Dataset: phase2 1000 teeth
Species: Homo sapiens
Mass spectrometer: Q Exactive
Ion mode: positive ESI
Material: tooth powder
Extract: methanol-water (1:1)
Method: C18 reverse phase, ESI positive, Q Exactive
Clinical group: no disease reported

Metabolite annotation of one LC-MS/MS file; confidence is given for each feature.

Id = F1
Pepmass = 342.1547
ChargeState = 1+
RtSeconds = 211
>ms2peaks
87.0441; 5 C4H7O2+,
113.0596; 1,
115.0754; 15 C6H11O2+,
149.0233; 100 C8H5O3+ (loss of C8H19NO4),
193.0495; 37 C10H9O4+ (loss of C6H15NO3),
307.1172; 7 C16H19O6+ (loss of H2O + NH3)
Result: Likely formula C16H20O7 ([M+NH4]+, ion C16H24NO7+). Class: Benzene and substituted derivatives. Estimated probability 0.99.
Candidates for C16H20O7 [M+NH4]+, with the chance of each: O=C1OCCOCCOCCOCCOC(=O)c2cccc1c2 0.35 | C=COCCOCCOCCOC(=O)c1ccccc1C(=O)O (in silico) 0.03 | other 0.62

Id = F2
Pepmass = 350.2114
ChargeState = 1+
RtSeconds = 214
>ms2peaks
91.0542; 35 C7H7+,
105.0699; 28 C8H9+,
113.0597; 23,
117.0698; 29 C9H9+,
155.0856; 9 C12H11+ (loss of C11H17NO2),
168.1382; 11,
191.0855; 18 C15H11+ (loss of C8H17NO2),
193.1011; 10 C15H13+ (loss of C8H15NO2),
205.1011; 7 C16H13+ (loss of C7H15NO2),
218.1090; 9 C17H14+•,
233.1325; 52 C18H17+ (loss of C5H11NO2),
264.1206; 6,
304.1541; 15,
350.2117; 100 precursor
Result: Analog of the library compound (O=C(O)C1CCCN(CCC=C2c3ccccc3CCc3ccccc32)C1); mass difference -12.0000, -C. Formula C23H27NO2, [M+H]+. The formula is firmer than the structure.

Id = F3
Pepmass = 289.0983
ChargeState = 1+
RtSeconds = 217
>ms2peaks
87.0441; 2,
143.0256; 6,
159.0206; 9 C6H8O3P+ (loss of C10H10),
183.0357; 7,
185.0514; 49,
203.0619; 77,
219.0569; 100,
271.0880; 1,
289.0986; 5 precursor
Result: Precursor ion composition C16H18O3P+; no structure assigned.
